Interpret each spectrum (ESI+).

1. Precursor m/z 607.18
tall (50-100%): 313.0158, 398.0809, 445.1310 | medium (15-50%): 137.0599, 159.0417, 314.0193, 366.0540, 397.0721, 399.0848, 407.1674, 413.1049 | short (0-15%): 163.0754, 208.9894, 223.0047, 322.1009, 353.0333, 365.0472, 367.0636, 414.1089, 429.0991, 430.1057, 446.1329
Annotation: Not annotated. Observed at 195 s.

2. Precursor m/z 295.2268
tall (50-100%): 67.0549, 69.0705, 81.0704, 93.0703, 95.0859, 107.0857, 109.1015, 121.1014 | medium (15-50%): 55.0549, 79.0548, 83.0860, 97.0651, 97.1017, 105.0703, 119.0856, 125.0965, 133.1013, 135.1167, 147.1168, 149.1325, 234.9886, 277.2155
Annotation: [M+H]+ of C18H30O3. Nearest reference: FA 18:3;O; the fit is partial. Belongs to fatty acid. Observed at 273 s.
Peaks: 149.1325 C11H17+ (C7H14O3 lost); 147.1168 C11H15+ (C7H16O3 lost); 135.1167 C10H15+ (C8H16O3 lost); 125.0965 C8H13O+ (C10H18O2 lost); 119.0856 C9H11+ (C9H20O3 lost); 109.1015 C8H13+ (C10H18O3 lost); 107.0857 C8H11+ (C10H20O3 lost); 105.0703 C8H9+ (C10H22O3 lost); 97.1017 C7H13+ (C11H18O3 lost); 97.0651 C6H9O+ (C12H22O2 lost); 95.0859 C7H11+; 93.0703 C7H9+; 83.0860 C6H11+; 81.0704 C6H9+; 79.0548 C6H7+; 69.0705 C5H9+; 67.0549 C5H7+; 55.0549 C4H7+

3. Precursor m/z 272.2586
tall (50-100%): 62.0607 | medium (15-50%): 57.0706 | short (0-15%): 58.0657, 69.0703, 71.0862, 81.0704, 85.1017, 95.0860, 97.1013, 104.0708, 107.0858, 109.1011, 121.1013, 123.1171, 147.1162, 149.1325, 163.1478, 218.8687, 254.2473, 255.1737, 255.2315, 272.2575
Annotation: Fragments are those of a N-acylethanolamine. Mass fits NAE 14:0, C16H33NO2, as [M+H]+. Observed at 363 s.
Peaks: 272.2575 C16H34NO2+ precursor; 255.2315 C16H31O2+ (NH3 lost); 109.1011 C8H13+ (C8H21NO2 lost); 104.0708 C4H10NO2+ (C12H24 lost); 95.0860 C7H11+ (C9H23NO2 lost); 85.1017 C6H13+ (C10H21NO2 lost); 81.0704 C6H9+ (C10H25NO2 lost); 71.0862 C5H11+; 69.0703 C5H9+; 62.0607 C2H8NO+; 57.0706 C4H9+

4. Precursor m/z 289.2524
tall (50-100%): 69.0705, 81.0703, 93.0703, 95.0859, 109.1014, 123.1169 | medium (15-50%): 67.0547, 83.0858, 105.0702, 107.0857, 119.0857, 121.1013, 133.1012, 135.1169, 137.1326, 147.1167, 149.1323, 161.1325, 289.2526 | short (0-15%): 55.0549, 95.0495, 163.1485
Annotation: [M+H-H2O]+ of FA 20:3, C20H34O2; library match, given at the level the spectrum supports. Observed at 191 s.
Peaks: 289.2526 C20H33O+ precursor; 163.1485 C12H19+ (C8H14O lost); 161.1325 C12H17+ (C8H16O lost); 149.1323 C11H17+ (C9H16O lost); 147.1167 C11H15+ (C9H18O lost); 137.1326 C10H17+ (C10H16O lost); 135.1169 C10H15+ (C10H18O lost); 123.1169 C9H15+ (C11H18O lost); 119.0857 C9H11+ (C11H22O lost); 109.1014 C8H13+ (C12H20O lost); 107.0857 C8H11+ (C12H22O lost); 105.0702 C8H9+ (C12H24O lost); 95.0859 C7H11+ (C13H22O lost); 93.0703 C7H9+ (C13H24O lost); 83.0858 C6H11+; 81.0703 C6H9+; 69.0705 C5H9+; 67.0547 C5H7+; 55.0549 C4H7+

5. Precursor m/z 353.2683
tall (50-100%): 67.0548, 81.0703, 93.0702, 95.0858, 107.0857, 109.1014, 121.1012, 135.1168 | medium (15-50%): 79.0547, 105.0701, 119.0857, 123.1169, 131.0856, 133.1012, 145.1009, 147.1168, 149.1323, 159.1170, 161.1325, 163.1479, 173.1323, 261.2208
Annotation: Lipid MG 18:3 (C21H36O4, [M+H]+), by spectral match. Observed at 342 s.
Peaks: 261.2208 C18H29O+ (C3H8O3 lost); 173.1323 C13H17+ (C8H20O4 lost); 163.1479 C12H19+ (C9H18O4 lost); 161.1325 C12H17+ (C9H20O4 lost); 159.1170 C12H15+ (C9H22O4 lost); 149.1323 C11H17+; 147.1168 C11H15+; 145.1009 C11H13+; 135.1168 C10H15+; 131.0856 C10H11+; 123.1169 C9H15+; 119.0857 C9H11+; 109.1014 C8H13+; 107.0857 C8H11+; 105.0701 C8H9+; 95.0858 C7H11+; 93.0702 C7H9+; 81.0703 C6H9+; 79.0547 C6H7+; 67.0548 C5H7+

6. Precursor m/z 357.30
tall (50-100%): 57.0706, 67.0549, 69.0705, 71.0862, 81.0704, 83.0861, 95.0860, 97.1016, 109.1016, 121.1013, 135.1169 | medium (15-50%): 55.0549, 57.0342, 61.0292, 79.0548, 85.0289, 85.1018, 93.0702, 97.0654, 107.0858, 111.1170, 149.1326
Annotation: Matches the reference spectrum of MG 18:1: C21H40O4, ion [M+H]+. Observed at 358 s.
Peaks: 149.1326 C11H17+; 135.1169 C10H15+; 111.1170 C8H15+; 109.1016 C8H13+; 107.0858 C8H11+; 97.1016 C7H13+; 97.0654 C6H9O+; 95.0860 C7H11+; 93.0702 C7H9+; 85.1018 C6H13+; 83.0861 C6H11+; 81.0704 C6H9+; 79.0548 C6H7+; 71.0862 C5H11+; 69.0705 C5H9+; 67.0549 C5H7+; 57.0706 C4H9+; 57.0342 C3H5O+; 55.0549 C4H7+

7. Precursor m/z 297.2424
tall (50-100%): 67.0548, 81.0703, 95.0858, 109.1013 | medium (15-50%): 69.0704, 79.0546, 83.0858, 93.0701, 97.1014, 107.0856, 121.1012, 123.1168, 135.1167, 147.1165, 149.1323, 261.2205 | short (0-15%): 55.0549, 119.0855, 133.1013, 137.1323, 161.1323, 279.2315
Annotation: [M+H]+ of FA 18:2;O, C18H32O3; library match, given at the level the spectrum supports. Belongs to fatty acid. Observed at 206 s.
Peaks: 279.2315 C18H31O2+ (H2O lost); 161.1323 C12H17+ (C6H16O3 lost); 149.1323 C11H17+ (C7H16O3 lost); 147.1165 C11H15+ (C7H18O3 lost); 137.1323 C10H17+ (C8H16O3 lost); 135.1167 C10H15+ (C8H18O3 lost); 123.1168 C9H15+ (C9H18O3 lost); 119.0855 C9H11+ (C9H22O3 lost); 109.1013 C8H13+ (C10H20O3 lost); 107.0856 C8H11+ (C10H22O3 lost); 97.1014 C7H13+; 95.0858 C7H11+; 93.0701 C7H9+; 83.0858 C6H11+; 81.0703 C6H9+; 79.0546 C6H7+; 69.0704 C5H9+; 67.0548 C5H7+; 55.0549 C4H7+

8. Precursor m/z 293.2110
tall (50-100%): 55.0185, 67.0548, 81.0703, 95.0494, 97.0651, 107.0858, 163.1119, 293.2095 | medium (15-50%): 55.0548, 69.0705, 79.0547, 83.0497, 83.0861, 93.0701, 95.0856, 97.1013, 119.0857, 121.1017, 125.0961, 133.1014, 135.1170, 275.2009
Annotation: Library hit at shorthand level: FA 18:3;O2 | C18H30O4 | [M+H-H2O]+. Observed at 231 s.
Peaks: 293.2095 C18H29O3+ precursor; 275.2009 C18H27O2+ (H2O lost); 163.1119 C11H15O+ (C7H14O2 lost); 135.1170 C10H15+ (C8H14O3 lost); 125.0961 C8H13O+ (C10H16O2 lost); 119.0857 C9H11+ (C9H18O3 lost); 107.0858 C8H11+ (C10H18O3 lost); 97.1013 C7H13+ (C11H16O3 lost); 97.0651 C6H9O+ (C12H20O2 lost); 95.0856 C7H11+ (C11H18O3 lost); 95.0494 C6H7O+ (C12H22O2 lost); 93.0701 C7H9+; 83.0861 C6H11+; 83.0497 C5H7O+; 81.0703 C6H9+; 79.0547 C6H7+; 69.0705 C5H9+; 67.0548 C5H7+; 55.0548 C4H7+; 55.0185 C3H3O+

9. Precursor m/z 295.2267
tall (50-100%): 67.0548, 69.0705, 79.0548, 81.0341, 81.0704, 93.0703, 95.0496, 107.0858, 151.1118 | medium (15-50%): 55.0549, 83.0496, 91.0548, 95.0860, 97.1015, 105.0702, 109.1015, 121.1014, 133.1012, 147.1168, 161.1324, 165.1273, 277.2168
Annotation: FA 18:3;O, C18H30O3, [M+H]+ (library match). Observed at 356 s.
Peaks: 277.2168 C18H29O2+ (H2O lost); 165.1273 C11H17O+ (C7H14O2 lost); 161.1324 C12H17+ (C6H14O3 lost); 151.1118 C10H15O+ (C8H16O2 lost); 147.1168 C11H15+ (C7H16O3 lost); 109.1015 C8H13+ (C10H18O3 lost); 107.0858 C8H11+ (C10H20O3 lost); 105.0702 C8H9+ (C10H22O3 lost); 97.1015 C7H13+ (C11H18O3 lost); 95.0860 C7H11+; 95.0496 C6H7O+; 93.0703 C7H9+; 91.0548 C7H7+; 83.0496 C5H7O+; 81.0704 C6H9+; 81.0341 C5H5O+; 79.0548 C6H7+; 69.0705 C5H9+; 67.0548 C5H7+; 55.0549 C4H7+

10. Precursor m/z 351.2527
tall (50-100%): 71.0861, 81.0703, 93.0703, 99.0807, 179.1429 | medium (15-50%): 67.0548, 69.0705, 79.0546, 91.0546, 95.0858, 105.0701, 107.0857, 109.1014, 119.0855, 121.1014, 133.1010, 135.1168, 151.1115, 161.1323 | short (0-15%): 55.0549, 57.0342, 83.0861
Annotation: Level 3: C21H34O4 | [M+H]+ | 10-Gingerol or isomer | C(CCCCC)CCCC(O)CC(=O)CCc1ccc(O)c(OC)c1 Chain, branch and double-bond positions are not determined. Compound class: Phenols. Observed at 326 s.
Peaks: 135.1168 C10H15+; 119.0855 C9H11+; 109.1014 C8H13+; 107.0857 C8H11+; 105.0701 C8H9+; 95.0858 C7H11+; 93.0703 C7H9+; 91.0546 C7H7+; 83.0861 C6H11+; 81.0703 C6H9+; 79.0546 C6H7+; 71.0861 C5H11+; 69.0705 C5H9+; 67.0548 C5H7+; 57.0342 C3H5O+; 55.0549 C4H7+

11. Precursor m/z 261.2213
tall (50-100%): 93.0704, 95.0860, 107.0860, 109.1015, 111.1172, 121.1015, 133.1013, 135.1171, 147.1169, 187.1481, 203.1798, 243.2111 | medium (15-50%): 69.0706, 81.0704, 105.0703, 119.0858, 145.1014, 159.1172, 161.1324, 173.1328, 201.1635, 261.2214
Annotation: Unknown. Observed at 337 s.

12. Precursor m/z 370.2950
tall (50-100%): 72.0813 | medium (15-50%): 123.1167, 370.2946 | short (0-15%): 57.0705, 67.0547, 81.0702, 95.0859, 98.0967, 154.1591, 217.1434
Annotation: Neutral formula C21H39NO4 ([M+H]+); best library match Methyl 1,2,2,6,6-pentamethyl-4-piperidinyl sebacate, SMILES C1C(OC(=O)CCCCCCCCC(=O)OC)CC(C)(C)N(C)C1(C)C. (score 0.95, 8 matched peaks). Observed at 217 s.
Peaks: 370.2946 C21H40NO4+ precursor; 154.1591 C10H20N+ (*C1CC(C)(C)N(C)C(C)(C)C1); 123.1167 C9H15+; 98.0967 C6H12N+; 95.0859 C7H11+; 81.0702 C6H9+; 72.0813 C4H10N+; 67.0547 C5H7+; 57.0705 C4H9+

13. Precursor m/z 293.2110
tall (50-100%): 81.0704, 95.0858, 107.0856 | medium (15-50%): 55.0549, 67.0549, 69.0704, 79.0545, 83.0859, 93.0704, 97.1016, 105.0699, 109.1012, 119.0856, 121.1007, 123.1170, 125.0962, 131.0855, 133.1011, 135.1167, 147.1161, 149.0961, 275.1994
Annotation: [M+H-H2O]+ of FA 18:3;O2, C18H30O4; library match, given at the level the spectrum supports. Belongs to fatty acid. Observed at 198 s.
Peaks: 149.0961 C10H13O+ (C8H16O2 lost); 147.1161 C11H15+ (C7H14O3 lost); 135.1167 C10H15+ (C8H14O3 lost); 131.0855 C10H11+ (C8H18O3 lost); 125.0962 C8H13O+ (C10H16O2 lost); 123.1170 C9H15+ (C9H14O3 lost); 119.0856 C9H11+ (C9H18O3 lost); 109.1012 C8H13+ (C10H16O3 lost); 107.0856 C8H11+ (C10H18O3 lost); 105.0699 C8H9+ (C10H20O3 lost); 97.1016 C7H13+ (C11H16O3 lost); 95.0858 C7H11+ (C11H18O3 lost); 93.0704 C7H9+; 83.0859 C6H11+; 81.0704 C6H9+; 79.0545 C6H7+; 69.0704 C5H9+; 67.0549 C5H7+; 55.0549 C4H7+

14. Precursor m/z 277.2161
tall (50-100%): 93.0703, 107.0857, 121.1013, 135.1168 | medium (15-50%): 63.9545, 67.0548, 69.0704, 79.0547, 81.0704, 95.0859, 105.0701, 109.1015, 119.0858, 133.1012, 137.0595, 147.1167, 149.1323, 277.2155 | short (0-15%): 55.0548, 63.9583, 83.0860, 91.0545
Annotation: FA 18:3;O, C18H30O3, [M+H-H2O]+ (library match). Observed at 233 s.
Peaks: 277.2155 C18H29O2+ precursor; 149.1323 C11H17+ (C7H12O2 lost); 147.1167 C11H15+ (C7H14O2 lost); 137.0595 C8H9O2+ (C10H20 lost); 135.1168 C10H15+ (C8H14O2 lost); 119.0858 C9H11+ (C9H18O2 lost); 109.1015 C8H13+ (C10H16O2 lost); 107.0857 C8H11+ (C10H18O2 lost); 105.0701 C8H9+ (C10H20O2 lost); 95.0859 C7H11+ (C11H18O2 lost); 93.0703 C7H9+ (C11H20O2 lost); 91.0545 C7H7+ (C11H22O2 lost); 83.0860 C6H11+ (C12H18O2 lost); 81.0704 C6H9+ (C12H20O2 lost); 79.0547 C6H7+ (C12H22O2 lost); 69.0704 C5H9+; 67.0548 C5H7+; 55.0548 C4H7+

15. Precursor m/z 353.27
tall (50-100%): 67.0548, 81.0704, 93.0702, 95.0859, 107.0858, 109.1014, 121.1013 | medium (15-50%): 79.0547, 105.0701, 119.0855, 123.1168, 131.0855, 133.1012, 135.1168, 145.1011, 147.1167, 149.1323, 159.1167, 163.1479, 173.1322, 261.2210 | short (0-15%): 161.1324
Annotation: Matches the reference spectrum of MG 18:3: C21H36O4, ion [M+H]+. Class: monoacylglycerol. Observed at 313 s.
Peaks: 261.2210 C18H29O+ (C3H8O3 lost); 173.1322 C13H17+ (C8H20O4 lost); 163.1479 C12H19+ (C9H18O4 lost); 161.1324 C12H17+ (C9H20O4 lost); 159.1167 C12H15+ (C9H22O4 lost); 149.1323 C11H17+; 147.1167 C11H15+; 145.1011 C11H13+; 135.1168 C10H15+; 131.0855 C10H11+; 123.1168 C9H15+; 119.0855 C9H11+; 109.1014 C8H13+; 107.0858 C8H11+; 105.0701 C8H9+; 95.0859 C7H11+; 93.0702 C7H9+; 81.0704 C6H9+; 79.0547 C6H7+; 67.0548 C5H7+

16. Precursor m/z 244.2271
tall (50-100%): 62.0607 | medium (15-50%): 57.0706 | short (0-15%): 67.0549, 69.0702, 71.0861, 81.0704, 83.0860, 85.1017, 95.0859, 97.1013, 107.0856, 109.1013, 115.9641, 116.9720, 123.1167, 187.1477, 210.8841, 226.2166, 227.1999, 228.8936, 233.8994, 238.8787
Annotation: C14H29NO2, seen as [M+H]+. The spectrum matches N-lauroylethanolamine, CCCCCCCCCCCC(=O)NCCO (MSI level 2). Shorthand NAE 12:0. Chain, branch and double-bond positions are not determined. Compound class: Organic nitrogen compounds > Organonitrogen compounds. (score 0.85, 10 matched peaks). Observed at 306 s.
Peaks: 226.2166 C14H28NO+ (H2O lost); 109.1013 C8H13+ (C6H17NO2 lost); 95.0859 C7H11+ (C7H19NO2 lost); 81.0704 C6H9+ (C8H21NO2 lost); 71.0861 C5H11+ (C9H19NO2 lost); 67.0549 C5H7+ (C9H23NO2 lost); 62.0607 C2H8NO+ (C12H22O lost); 57.0706 C4H9+ (C10H21NO2 lost)

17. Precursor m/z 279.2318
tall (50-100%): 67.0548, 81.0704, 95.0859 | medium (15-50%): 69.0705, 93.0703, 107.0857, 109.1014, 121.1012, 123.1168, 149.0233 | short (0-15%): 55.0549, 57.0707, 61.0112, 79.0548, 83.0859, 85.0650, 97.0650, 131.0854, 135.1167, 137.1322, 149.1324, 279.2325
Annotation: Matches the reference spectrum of FA 18:2;O: C18H32O3, ion [M+H-H2O]+. Observed at 297 s.
Peaks: 279.2325 C18H31O2+ precursor; 149.1324 C11H17+ (C7H14O2 lost); 137.1322 C10H17+ (C8H14O2 lost); 135.1167 C10H15+ (C8H16O2 lost); 131.0854 C10H11+ (C8H20O2 lost); 123.1168 C9H15+ (C9H16O2 lost); 109.1014 C8H13+ (C10H18O2 lost); 107.0857 C8H11+ (C10H20O2 lost); 97.0650 C6H9O+ (C12H22O lost); 95.0859 C7H11+ (C11H20O2 lost); 93.0703 C7H9+ (C11H22O2 lost); 85.0650 C5H9O+ (C13H22O lost); 83.0859 C6H11+ (C12H20O2 lost); 81.0704 C6H9+ (C12H22O2 lost); 79.0548 C6H7+; 69.0705 C5H9+; 67.0548 C5H7+; 57.0707 C4H9+; 55.0549 C4H7+

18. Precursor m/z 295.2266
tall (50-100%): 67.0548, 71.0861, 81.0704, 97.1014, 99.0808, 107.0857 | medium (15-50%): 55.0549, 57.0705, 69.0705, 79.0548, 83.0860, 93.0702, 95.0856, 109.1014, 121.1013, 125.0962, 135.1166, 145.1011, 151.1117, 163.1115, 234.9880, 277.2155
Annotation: [M+H]+ of FA 18:3;O, C18H30O3; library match, given at the level the spectrum supports. Class: fatty acid. Observed at 242 s.
Peaks: 163.1115 C11H15O+ (C7H16O2 lost); 151.1117 C10H15O+ (C8H16O2 lost); 145.1011 C11H13+ (C7H18O3 lost); 135.1166 C10H15+ (C8H16O3 lost); 125.0962 C8H13O+ (C10H18O2 lost); 109.1014 C8H13+ (C10H18O3 lost); 107.0857 C8H11+ (C10H20O3 lost); 99.0808 C6H11O+ (C12H20O2 lost); 97.1014 C7H13+ (C11H18O3 lost); 95.0856 C7H11+; 93.0702 C7H9+; 83.0860 C6H11+; 81.0704 C6H9+; 79.0548 C6H7+; 71.0861 C5H11+; 69.0705 C5H9+; 67.0548 C5H7+; 57.0705 C4H9+; 55.0549 C4H7+

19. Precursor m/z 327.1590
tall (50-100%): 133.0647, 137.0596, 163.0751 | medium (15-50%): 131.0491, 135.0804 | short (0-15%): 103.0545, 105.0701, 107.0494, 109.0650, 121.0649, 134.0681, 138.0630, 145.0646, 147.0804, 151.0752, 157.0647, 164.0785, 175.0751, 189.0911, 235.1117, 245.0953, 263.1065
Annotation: C20H26O6, seen as [M+H-2H2O]+. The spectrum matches Secoisolariciresinol, COc1cc(CC(CO)C(CO)Cc2ccc(O)c(OC)c2)ccc1O (MSI level 2). Regioisomers cannot be ruled out by MS2. Belongs to Dibenzylbutane lignans. Observed at 193 s.
Peaks: 263.1065 C18H15O2+ (C2H8O2 lost); 235.1117 C17H15O+ (C3H8O3 lost); 189.0911 C12H13O2+ (C8H10O2 lost); 175.0751 C11H11O2+ (C9H12O2 lost); 163.0751 C10H11O2+ (C10H12O2 lost); 157.0647 C11H9O+ (C9H14O3 lost); 151.0752 C9H11O2+ (C11H12O2 lost); 147.0804 C10H11O+ (C10H12O3 lost); 145.0646 C10H9O+ (C10H14O3 lost); 137.0596 C8H9O2+ (*Cc1ccc(O)c(OC)c1); 135.0804 C9H11O+ (C11H12O3 lost); 133.0647 C9H9O+ (C11H14O3 lost); 131.0491 C9H7O+ (C11H16O3 lost); 121.0649 C8H9O+; 109.0650 C7H9O+; 107.0494 C7H7O+ hydroxybenzyl; 105.0701 C8H9+; 103.0545 C8H7+

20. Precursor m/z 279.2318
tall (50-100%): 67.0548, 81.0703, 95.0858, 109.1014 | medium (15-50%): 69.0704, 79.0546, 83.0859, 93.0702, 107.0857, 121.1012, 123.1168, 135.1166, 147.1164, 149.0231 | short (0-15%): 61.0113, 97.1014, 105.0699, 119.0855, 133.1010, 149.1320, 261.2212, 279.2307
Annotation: Lipid FA 18:2;O (C18H32O3, [M+H-H2O]+), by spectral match. Observed at 207 s.
Peaks: 279.2307 C18H31O2+ precursor; 261.2212 C18H29O+ (H2O lost); 149.1320 C11H17+ (C7H14O2 lost); 147.1164 C11H15+ (C7H16O2 lost); 135.1166 C10H15+ (C8H16O2 lost); 123.1168 C9H15+ (C9H16O2 lost); 119.0855 C9H11+ (C9H20O2 lost); 109.1014 C8H13+ (C10H18O2 lost); 107.0857 C8H11+ (C10H20O2 lost); 105.0699 C8H9+ (C10H22O2 lost); 97.1014 C7H13+ (C11H18O2 lost); 95.0858 C7H11+ (C11H20O2 lost); 93.0702 C7H9+ (C11H22O2 lost); 83.0859 C6H11+ (C12H20O2 lost); 81.0703 C6H9+ (C12H22O2 lost); 79.0546 C6H7+; 69.0704 C5H9+; 67.0548 C5H7+

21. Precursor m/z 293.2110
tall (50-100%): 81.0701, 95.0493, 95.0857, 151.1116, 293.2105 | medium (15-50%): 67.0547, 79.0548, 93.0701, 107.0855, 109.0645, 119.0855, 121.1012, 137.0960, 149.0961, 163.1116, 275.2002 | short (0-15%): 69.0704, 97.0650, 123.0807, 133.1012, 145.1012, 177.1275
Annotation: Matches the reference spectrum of FA 18:3;O2: C18H30O4, ion [M+H-H2O]+. Observed at 300 s.
Peaks: 293.2105 C18H29O3+ precursor; 275.2002 C18H27O2+ (H2O lost); 177.1275 C12H17O+ (C6H12O2 lost); 163.1116 C11H15O+ (C7H14O2 lost); 149.0961 C10H13O+ (C8H16O2 lost); 145.1012 C11H13+ (C7H16O3 lost); 137.0960 C9H13O+ (C9H16O2 lost); 123.0807 C8H11O+ (C10H18O2 lost); 119.0855 C9H11+ (C9H18O3 lost); 109.0645 C7H9O+ (C11H20O2 lost); 107.0855 C8H11+ (C10H18O3 lost); 97.0650 C6H9O+ (C12H20O2 lost); 95.0857 C7H11+ (C11H18O3 lost); 95.0493 C6H7O+ (C12H22O2 lost); 93.0701 C7H9+; 81.0701 C6H9+; 79.0548 C6H7+; 69.0704 C5H9+; 67.0547 C5H7+

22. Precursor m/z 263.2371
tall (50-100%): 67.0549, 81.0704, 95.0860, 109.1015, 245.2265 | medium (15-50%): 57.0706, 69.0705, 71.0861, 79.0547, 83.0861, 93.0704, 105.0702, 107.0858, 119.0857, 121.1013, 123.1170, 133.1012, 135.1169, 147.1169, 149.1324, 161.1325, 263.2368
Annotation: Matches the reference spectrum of FA 18:2: C18H32O2, ion [M+H-H2O]+. Observed at 322 s.
Peaks: 263.2368 C18H31O+ precursor; 161.1325 C12H17+ (C6H14O lost); 149.1324 C11H17+ (C7H14O lost); 147.1169 C11H15+ (C7H16O lost); 135.1169 C10H15+ (C8H16O lost); 123.1170 C9H15+ (C9H16O lost); 119.0857 C9H11+ (C9H20O lost); 109.1015 C8H13+ (C10H18O lost); 107.0858 C8H11+ (C10H20O lost); 105.0702 C8H9+ (C10H22O lost); 95.0860 C7H11+ (C11H20O lost); 93.0704 C7H9+ (C11H22O lost); 83.0861 C6H11+ (C12H20O lost); 81.0704 C6H9+ (C12H22O lost); 79.0547 C6H7+ (C12H24O lost); 71.0861 C5H11+ (C13H20O lost); 69.0705 C5H9+ (C13H22O lost); 67.0549 C5H7+ (C13H24O lost); 57.0706 C4H9+

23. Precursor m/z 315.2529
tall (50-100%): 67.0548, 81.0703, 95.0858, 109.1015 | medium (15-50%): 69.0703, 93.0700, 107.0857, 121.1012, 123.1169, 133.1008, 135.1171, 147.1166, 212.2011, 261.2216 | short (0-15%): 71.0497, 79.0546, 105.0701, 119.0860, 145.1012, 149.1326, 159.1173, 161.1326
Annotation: [M+H]+ of FA 18:1;O2, C18H34O4; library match, given at the level the spectrum supports. Only the carbons, unsaturation and extra oxygens of the chain are known. Observed at 207 s.
Peaks: 261.2216 C18H29O+ (3 H2O lost); 159.1173 C12H15+ (C6H20O4 lost); 149.1326 C11H17+ (C7H18O4 lost); 147.1166 C11H15+ (C7H20O4 lost); 145.1012 C11H13+ (C7H22O4 lost); 135.1171 C10H15+ (C8H20O4 lost); 123.1169 C9H15+ (C9H20O4 lost); 119.0860 C9H11+ (C9H24O4 lost); 109.1015 C8H13+; 107.0857 C8H11+; 105.0701 C8H9+; 95.0858 C7H11+; 93.0700 C7H9+; 81.0703 C6H9+; 79.0546 C6H7+; 71.0497 C4H7O+; 69.0703 C5H9+; 67.0548 C5H7+

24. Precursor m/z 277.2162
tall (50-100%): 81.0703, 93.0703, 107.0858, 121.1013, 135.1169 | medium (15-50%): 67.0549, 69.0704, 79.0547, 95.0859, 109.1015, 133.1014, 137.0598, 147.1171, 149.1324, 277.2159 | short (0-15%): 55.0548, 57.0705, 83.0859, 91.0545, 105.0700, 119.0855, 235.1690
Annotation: Lipid FA 18:3;O (C18H30O3, [M+H-H2O]+), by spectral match. Compound class: fatty acid. Observed at 314 s.
Peaks: 277.2159 C18H29O2+ precursor; 235.1690 C15H23O2+ (C3H6 lost); 149.1324 C11H17+ (C7H12O2 lost); 147.1171 C11H15+ (C7H14O2 lost); 137.0598 C8H9O2+ (C10H20 lost); 135.1169 C10H15+ (C8H14O2 lost); 119.0855 C9H11+ (C9H18O2 lost); 109.1015 C8H13+ (C10H16O2 lost); 107.0858 C8H11+ (C10H18O2 lost); 105.0700 C8H9+ (C10H20O2 lost); 95.0859 C7H11+ (C11H18O2 lost); 93.0703 C7H9+ (C11H20O2 lost); 91.0545 C7H7+ (C11H22O2 lost); 83.0859 C6H11+ (C12H18O2 lost); 81.0703 C6H9+ (C12H20O2 lost); 79.0547 C6H7+ (C12H22O2 lost); 69.0704 C5H9+; 67.0549 C5H7+; 57.0705 C4H9+; 55.0548 C4H7+

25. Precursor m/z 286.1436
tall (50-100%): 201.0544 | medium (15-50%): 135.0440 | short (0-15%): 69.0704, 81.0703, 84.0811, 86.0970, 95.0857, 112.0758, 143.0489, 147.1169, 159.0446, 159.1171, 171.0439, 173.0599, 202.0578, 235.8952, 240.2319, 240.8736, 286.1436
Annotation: [M+H]+ of Piperine (C17H19NO3); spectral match. O=C(C=CC=Cc1ccc2c(c1)OCO2)N1CCCCC1. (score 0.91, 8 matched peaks). Observed at 275 s.
Peaks: 286.1436 C17H20NO3+ precursor; 201.0544 C12H9O3+ (*C(=O)C=CC=Cc1ccc2c(c1)OCO2); 173.0599 C11H9O2+ (*C=CC=Cc1ccc2c(c1)OCO2); 171.0439 C11H7O2+ (C6H13NO lost); 159.0446 C10H7O2+ (C7H13NO lost); 143.0489 C10H7O+ (C7H13NO2 lost); 135.0440 C8H7O2+ (C9H13NO lost); 112.0758 C6H10NO+ (*C(=O)N1CCCCC1); 86.0970 C5H12N+ (*N1CCCCC1); 84.0811 C5H10N+ tetrahydropyridinium (piperidine type); 69.0704 C5H9+

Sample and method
Organism or sample type: Euphorbiaceae
MS platform: Q-Exactive Plus
Study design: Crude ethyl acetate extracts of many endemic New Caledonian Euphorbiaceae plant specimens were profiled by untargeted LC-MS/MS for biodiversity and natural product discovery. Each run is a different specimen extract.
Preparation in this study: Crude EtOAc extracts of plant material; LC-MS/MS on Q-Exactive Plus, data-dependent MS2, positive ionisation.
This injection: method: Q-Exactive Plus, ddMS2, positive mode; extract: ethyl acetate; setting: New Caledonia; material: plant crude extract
Project: New Caledonian Euphorbiaceae part2
Accession: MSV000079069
